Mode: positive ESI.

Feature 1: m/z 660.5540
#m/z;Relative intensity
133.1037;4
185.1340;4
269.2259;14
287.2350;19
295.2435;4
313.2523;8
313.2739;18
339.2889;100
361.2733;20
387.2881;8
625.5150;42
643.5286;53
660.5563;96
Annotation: Ion C41H74NO5+, likely [M+NH4]+ of C41H70O5; structure open. Likely class: Glycerolipids. Retention time: 7.7 min.
Annotated peaks: 660.5563 C41H74NO5+ (precursor); 643.5286 C41H71O5+ (NH3 lost); 387.2881 C25H39O3+; 361.2733 C23H37O3+; 339.2889 C21H39O3+; 313.2739 C19H37O3+; 313.2523 C22H33O+; 295.2435 C22H31+; 269.2259 C20H29+

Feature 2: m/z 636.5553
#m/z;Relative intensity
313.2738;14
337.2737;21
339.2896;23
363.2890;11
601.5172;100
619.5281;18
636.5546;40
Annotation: Lipid: DG 36:3 (C39H70O5, [M+NH4]+). Retention time: 7.8 min.
Annotated peaks: 636.5546 C39H74NO5+ (precursor); 619.5281 C39H71O5+ (NH3 lost); 601.5172 C39H69O4+ (H2O + NH3 lost); 363.2890 C23H39O3+; 339.2896 C21H39O3+; 337.2737 C21H37O3+; 313.2738 C19H37O3+

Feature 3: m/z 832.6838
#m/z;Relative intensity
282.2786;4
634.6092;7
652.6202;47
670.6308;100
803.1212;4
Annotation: Lipid HexCer 41:0;O4 (C47H93NO10, [M+H]+); chains and positions are not fixed. Retention time: 7.9 min.
Annotated peaks: 670.6308 C41H84NO5+; 652.6202 C41H82NO4+; 282.2786 C18H36NO+

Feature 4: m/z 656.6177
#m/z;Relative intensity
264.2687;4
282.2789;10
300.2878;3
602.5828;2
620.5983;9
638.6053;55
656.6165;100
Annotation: Ion C40H82NO5+, likely [M+H]+ of C40H81NO5; structure open. Retention time: 8.1 min.
Annotated peaks: 656.6165 C40H82NO5+ (precursor); 638.6053 C40H80NO4+ (H2O lost); 620.5983 C40H78NO3+ (2 H2O lost); 282.2789 C18H36NO+; 264.2687 C18H34N+

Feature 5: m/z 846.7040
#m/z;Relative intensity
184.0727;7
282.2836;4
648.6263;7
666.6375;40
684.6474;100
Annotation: Ion C48H96NO10+, likely [M+H]+ of C48H95NO10; structure open. Likely class: Sphingolipids. Retention time: 8.1 min.
Annotated peaks: 684.6474 C42H86NO5+; 666.6375 C42H84NO4+; 648.6263 C42H82NO3+

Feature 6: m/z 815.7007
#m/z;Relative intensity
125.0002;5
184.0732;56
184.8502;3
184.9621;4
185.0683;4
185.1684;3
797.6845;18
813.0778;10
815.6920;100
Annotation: [M+H]+ of SM 42:1;O2, C47H95N2O6P (rule-based lipid annotation). Retention time: 8.2 min.
Annotated peaks: 815.6920 C47H96N2O6P+ (precursor); 797.6845 C47H94N2O5P+ (H2O lost); 185.0683 C4H14N2O4P+; 184.0732 C5H15NO4P+; 125.0002 C2H6O4P+

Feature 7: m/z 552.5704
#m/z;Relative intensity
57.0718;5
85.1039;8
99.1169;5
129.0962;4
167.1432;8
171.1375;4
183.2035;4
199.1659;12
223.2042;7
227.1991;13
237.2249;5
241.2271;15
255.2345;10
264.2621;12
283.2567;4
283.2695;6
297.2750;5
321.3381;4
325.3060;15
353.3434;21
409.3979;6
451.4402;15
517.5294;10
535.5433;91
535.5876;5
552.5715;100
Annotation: The ion is C36H74NO2+. Likely class: Fatty Acyls. Retention time: 8.4 min.
Annotated peaks: 552.5715 C36H74NO2+ (precursor); 535.5433 C36H71O2+ (NH3 lost); 353.3434 C23H45O2+; 227.1991 C14H27O2+; 223.2042 C15H27O+; 171.1375 C10H19O2+; 167.1432 C11H19O+; 99.1169 C7H15+
Chance of each structure for C36H70O2 [M+NH4]+: Oleyl stearate, CCCCCCCCC=CCCCCCCCCOC(=O)CCCCCCCCCCCCCCCCC, p=0.04; 1-O-octadecyl (9Z)-octadecenoate, CCCCCCCCC=CCCCCCCCC(=O)OCCCCCCCCCCCCCCCCCC, p=0.04; [(Z)-octadec-9-enyl] 16-methylheptadecanoate, CCCCCCCCC=CCCCCCCCCOC(=O)CCCCCCCCCCCCCCC(C)C, p=0.04; not listed, p=0.88

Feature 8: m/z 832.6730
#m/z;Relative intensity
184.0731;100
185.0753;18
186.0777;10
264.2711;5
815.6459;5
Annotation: PC 39:0, C47H94NO8P, [M+H]+; phosphatidylcholine by its class-specific fragments. Sum composition; the individual chains are not resolved. Retention time: 8.4 min.
Annotated peaks: 184.0731 C5H15NO4P+

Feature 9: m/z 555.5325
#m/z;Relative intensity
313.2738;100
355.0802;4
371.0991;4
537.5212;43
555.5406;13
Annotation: The ion is C35H71O4+. Likely class: Glycerolipids. Retention time: 8.5 min.
Annotated peaks: 555.5406 C35H71O4+ (precursor); 537.5212 C35H69O3+ (H2O lost); 313.2738 C19H37O3+

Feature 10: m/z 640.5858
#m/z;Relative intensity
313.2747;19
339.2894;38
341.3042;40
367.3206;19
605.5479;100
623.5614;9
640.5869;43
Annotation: Lipid: DG 36:1 (C39H74O5, [M+NH4]+). Retention time: 8.5 min.
Annotated peaks: 640.5869 C39H78NO5+ (precursor); 623.5614 C39H75O5+ (NH3 lost); 605.5479 C39H73O4+ (H2O + NH3 lost); 367.3206 C23H43O3+; 341.3042 C21H41O3+; 339.2894 C21H39O3+; 313.2747 C19H37O3+

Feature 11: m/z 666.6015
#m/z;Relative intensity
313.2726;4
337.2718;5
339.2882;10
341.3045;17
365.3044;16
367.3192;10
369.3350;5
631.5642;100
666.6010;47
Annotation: Ion C41H80NO5+, likely [M+NH4]+ of C41H76O5; structure open. Likely class: Glycerolipids. Retention time: 8.6 min.
Annotated peaks: 666.6010 C41H80NO5+ (precursor); 631.5642 C41H75O4+ (H2O + NH3 lost); 369.3350 C23H45O3+; 367.3192 C23H43O3+; 365.3044 C23H41O3+; 341.3045 C21H41O3+; 339.2882 C21H39O3+; 337.2718 C21H37O3+; 313.2726 C19H37O3+

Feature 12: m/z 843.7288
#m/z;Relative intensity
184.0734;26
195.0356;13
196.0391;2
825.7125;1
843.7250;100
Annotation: SM 44:1;O2, C49H99N2O6P, [M+H]+; sphingomyelin by its class-specific fragments. Retention time: 8.6 min.
Annotated peaks: 843.7250 C49H100N2O6P+ (precursor); 184.0734 C5H15NO4P+

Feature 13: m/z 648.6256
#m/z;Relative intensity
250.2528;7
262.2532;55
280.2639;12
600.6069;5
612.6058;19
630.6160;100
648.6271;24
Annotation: Ion C42H82NO3+, likely [M+H]+ of C42H81NO3; structure open. Likely class: Sphingolipids. Retention time: 8.7 min.
Annotated peaks: 648.6271 C42H82NO3+ (precursor); 630.6160 C42H80NO2+ (H2O lost); 612.6058 C42H78NO+ (2 H2O lost); 600.6069 C41H78NO+ (CH4O2 lost); 280.2639 C18H34NO+; 262.2532 C18H32N+; 250.2528 C17H32N+

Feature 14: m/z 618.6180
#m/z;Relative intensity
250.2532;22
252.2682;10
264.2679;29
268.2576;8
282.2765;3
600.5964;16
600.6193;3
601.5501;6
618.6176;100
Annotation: The ion is C41H80NO2+. Likely class: Sphingolipids. Retention time: 8.8 min.
Annotated peaks: 618.6176 C41H80NO2+ (precursor); 264.2679 C18H34N+; 252.2682 C17H34N+; 250.2532 C17H32N+

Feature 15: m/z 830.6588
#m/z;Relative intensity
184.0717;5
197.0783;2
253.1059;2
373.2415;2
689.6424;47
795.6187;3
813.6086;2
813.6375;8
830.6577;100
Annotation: The ion is C47H93NO8P+. Retention time: 8.9 min.
Annotated peaks: 830.6577 C47H93NO8P+ (precursor); 813.6375 C47H90O8P+ (NH3 lost); 689.6424 C45H85O4+; 253.1059 C13H17O5+

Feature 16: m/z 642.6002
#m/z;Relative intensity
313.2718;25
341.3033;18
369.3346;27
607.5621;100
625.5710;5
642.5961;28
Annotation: Lipid: DG 36:0 (C39H76O5, [M+NH4]+). Retention time: 8.9 min.
Annotated peaks: 642.5961 C39H80NO5+ (precursor); 607.5621 C39H75O4+ (H2O + NH3 lost); 369.3346 C23H45O3+; 341.3033 C21H41O3+; 313.2718 C19H37O3+

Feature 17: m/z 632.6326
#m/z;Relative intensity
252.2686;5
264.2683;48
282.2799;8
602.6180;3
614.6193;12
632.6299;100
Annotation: The ion is C42H82NO2+. Likely class: Sphingolipids. Retention time: 8.9 min.
Annotated peaks: 632.6299 C42H82NO2+ (precursor); 282.2799 C18H36NO+; 264.2683 C18H34N+; 252.2686 C17H34N+

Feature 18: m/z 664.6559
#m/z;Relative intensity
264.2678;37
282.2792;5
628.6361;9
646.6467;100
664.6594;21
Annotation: [M+H]+ of Cer 18:1;O2/25:0, C43H85NO3 (rule-based lipid annotation). Retention time: 9.2 min.
Annotated peaks: 664.6594 C43H86NO3+ (precursor); 646.6467 C43H84NO2+ (H2O lost); 628.6361 C43H82NO+ (2 H2O lost); 282.2792 C18H36NO+; 264.2678 C18H34N+

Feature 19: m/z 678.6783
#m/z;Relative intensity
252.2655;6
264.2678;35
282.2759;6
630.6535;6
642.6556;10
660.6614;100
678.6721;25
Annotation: The ion is C44H88NO3+. Retention time: 9.4 min.
Annotated peaks: 678.6721 C44H88NO3+ (precursor); 660.6614 C44H86NO2+ (H2O lost); 642.6556 C44H84NO+ (2 H2O lost); 630.6535 C43H84NO+ (CH4O2 lost); 264.2678 C18H34N+

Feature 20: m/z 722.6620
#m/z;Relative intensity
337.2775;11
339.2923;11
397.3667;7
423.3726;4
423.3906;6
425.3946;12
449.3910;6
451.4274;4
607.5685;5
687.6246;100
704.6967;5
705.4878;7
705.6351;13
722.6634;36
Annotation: Ion C45H88NO5+, likely [M+NH4]+ of C45H84O5; structure open. Retention time: 9.4 min.
Annotated peaks: 722.6634 C45H88NO5+ (precursor); 705.6351 C45H85O5+ (NH3 lost); 687.6246 C45H83O4+ (H2O + NH3 lost); 607.5685 C39H75O4+; 397.3667 C25H49O3+; 339.2923 C24H37N+•; 337.2775 C24H35N+•

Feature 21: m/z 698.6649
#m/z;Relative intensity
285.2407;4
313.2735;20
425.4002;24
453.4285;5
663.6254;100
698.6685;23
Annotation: Level 3: DG 16:0_24:0 | C43H84O5 | [M+NH4]+. Retention time: 9.7 min.
Annotated peaks: 698.6685 C43H88NO5+ (precursor); 663.6254 C43H83O4+ (H2O + NH3 lost); 453.4285 C29H57O3+; 425.4002 C27H53O3+; 313.2735 C19H37O3+; 285.2407 C17H33O3+

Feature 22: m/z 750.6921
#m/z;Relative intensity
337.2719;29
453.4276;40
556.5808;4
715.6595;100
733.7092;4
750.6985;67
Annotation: diacylglycerol; DG 18:2_26:0; C47H88O5; [M+NH4]+. Retention time: 9.8 min.
Annotated peaks: 750.6985 C47H92NO5+ (precursor); 715.6595 C47H87O4+ (H2O + NH3 lost); 556.5808 C39H74N+; 453.4276 C29H57O3+; 337.2719 C21H37O3+

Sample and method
Sample origin: Mus musculus
Sample metadata: health: diabetic; method: positive ion mode; genotype: db/db diabetic; material: Kidney
Title: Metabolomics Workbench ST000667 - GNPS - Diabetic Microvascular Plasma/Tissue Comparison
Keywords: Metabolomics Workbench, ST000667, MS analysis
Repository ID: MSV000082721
